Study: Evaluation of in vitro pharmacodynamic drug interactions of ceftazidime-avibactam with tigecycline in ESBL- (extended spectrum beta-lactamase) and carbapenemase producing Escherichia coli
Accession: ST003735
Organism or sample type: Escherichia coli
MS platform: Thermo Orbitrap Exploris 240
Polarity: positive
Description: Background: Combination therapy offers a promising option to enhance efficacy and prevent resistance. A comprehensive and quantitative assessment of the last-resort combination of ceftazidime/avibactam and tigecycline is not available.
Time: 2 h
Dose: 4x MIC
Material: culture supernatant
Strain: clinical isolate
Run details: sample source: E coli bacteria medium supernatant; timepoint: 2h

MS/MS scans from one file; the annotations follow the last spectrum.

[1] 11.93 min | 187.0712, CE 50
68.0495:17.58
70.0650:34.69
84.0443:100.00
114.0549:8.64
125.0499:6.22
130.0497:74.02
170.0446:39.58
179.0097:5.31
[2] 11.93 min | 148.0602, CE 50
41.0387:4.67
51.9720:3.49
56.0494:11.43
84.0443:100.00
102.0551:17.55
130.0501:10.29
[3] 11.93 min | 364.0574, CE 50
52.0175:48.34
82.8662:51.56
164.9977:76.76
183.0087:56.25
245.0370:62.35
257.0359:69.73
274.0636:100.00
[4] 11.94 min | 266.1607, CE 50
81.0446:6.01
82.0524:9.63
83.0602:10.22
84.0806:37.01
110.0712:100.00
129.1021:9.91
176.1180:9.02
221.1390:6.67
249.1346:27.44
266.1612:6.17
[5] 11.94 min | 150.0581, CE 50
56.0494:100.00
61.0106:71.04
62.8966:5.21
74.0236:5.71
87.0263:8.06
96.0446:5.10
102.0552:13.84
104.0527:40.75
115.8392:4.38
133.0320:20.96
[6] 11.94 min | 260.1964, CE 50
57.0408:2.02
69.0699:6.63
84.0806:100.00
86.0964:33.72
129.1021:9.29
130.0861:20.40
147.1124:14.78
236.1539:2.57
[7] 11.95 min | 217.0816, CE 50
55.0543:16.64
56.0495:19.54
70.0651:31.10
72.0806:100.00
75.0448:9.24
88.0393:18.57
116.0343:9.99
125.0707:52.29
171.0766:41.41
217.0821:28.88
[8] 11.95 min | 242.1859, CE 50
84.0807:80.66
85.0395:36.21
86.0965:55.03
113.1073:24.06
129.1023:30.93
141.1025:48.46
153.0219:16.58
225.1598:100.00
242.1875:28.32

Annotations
1 (187.0712): Ion formula C7H11N2O4+; adduct and structure open. Confidence 0.99.
Assigned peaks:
- 170.0446 C7H8NO4+ loss of NH3
- 130.0497 C5H8NO3+ loss of C2H3NO
- 114.0549 C5H8NO2+ loss of C2H3NO2
- 84.0443 C4H6NO+
- 70.0650 C4H8N+
- 68.0495 C4H6N+
Chance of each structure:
- glycyl-glutamate, NCC(=O)NC(CCC(=O)O)C(=O)O as [M+H-H2O]+, p=13%
- NCC(=O)N1C(=O)CCC1C(=O)O as [M+H]+ (in silico), p=13%
- other, p=74%
2 (148.0602): Ion formula C5H10NO4+; adduct and structure open. May be an in-source fragment. Confidence 1.00.
Assigned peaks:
- 130.0501 C5H8NO3+ loss of H2O
- 102.0551 C4H8NO2+ loss of CH2O2
- 84.0443 C4H6NO+ loss of CH2O2 + H2O
- 56.0494 C3H6N+ loss of C2H4O4
- 41.0387 C3H5+
3 (364.0574): Not annotated.
4 (266.1607): Ion formula C12H20N5O2+; adduct and structure open.
Assigned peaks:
- 266.1612 C12H20N5O2+ (precursor)
- 249.1346 C12H17N4O2+ loss of NH3
- 176.1180 C10H14N3+ loss of C2H6N2O2
- 129.1021 C6H13N2O+
- 110.0712 C5H8N3+
- 84.0806 C5H10N+
- 83.0602 C4H7N2+
- 81.0446 C4H5N2+
5 (150.0581): Level 2: Methionine | C5H11NO2S | [M+H]+ | CSCCC(N)C(=O)O.
Assigned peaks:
- 133.0320 C5H9O2S+ loss of NH3
- 104.0527 C4H10NS+ loss of CH2O2
- 102.0552 C4H8NO2+ loss of CH4S
- 87.0263 C4H7S+ loss of CH5NO2
- 74.0236 C2H4NO2+ loss of C3H8S
- 61.0106 C2H5S+ loss of C3H7NO2
- 56.0494 C3H6N+ loss of C2H6O2S
6 (260.1964): Level 2: H-Lys-Leu-OH | C12H25N3O3 | [M+H]+ | CC(C)CC(NC(=O)C(N)CCCCN)C(=O)O Could also be isoleucyl-lysine (CCC(C)C(N)C(=O)NC(CCCCN)C(=O)O).
Assigned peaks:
- 147.1124 C6H15N2O2+
- 130.0861 C6H12NO2+
- 129.1021 C6H13N2O+
- 86.0964 C5H12N+
- 84.0806 C5H10N+
7 (217.0816): Ion formula C8H13N2O5+; adduct and structure open. May be an in-source fragment.
Assigned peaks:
- 217.0821 C8H13N2O5+ (precursor)
- 171.0766 C7H11N2O3+ loss of CH2O2
- 125.0707 C6H9N2O+ loss of C2H4O4
- 116.0343 C4H6NO3+
- 88.0393 C3H6NO2+
- 75.0448 C3H7O2+
- 72.0806 C4H10N+
- 70.0651 C4H8N+
- 56.0495 C3H6N+
- 55.0543 C4H7+
8 (242.1859): C12H24N3O2+; most likely C12H23N3O2 as [M+H]+. No structure assigned.
Assigned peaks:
- 242.1875 C12H24N3O2+ (precursor)
- 225.1598 C12H21N2O2+ loss of NH3
- 141.1025 C7H13N2O+
- 129.1023 C6H13N2O+
- 113.1073 C6H13N2+
- 86.0965 C5H12N+
- 85.0395 C3H5N2O+
- 84.0807 C5H10N+
Chance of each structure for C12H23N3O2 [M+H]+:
- 3-(4-aminobutyl)-6-(2-methylpropyl)piperazine-2,5-dione, CC(C)CC1NC(=O)C(CCCCN)NC1=O, p=24%
- 3-(4-aminobutyl)-6-[(2S)-butan-2-yl]piperazine-2,5-dione, CCC(C)C1NC(=O)C(CCCCN)NC1=O (in silico), p=4%
- other, p=72%
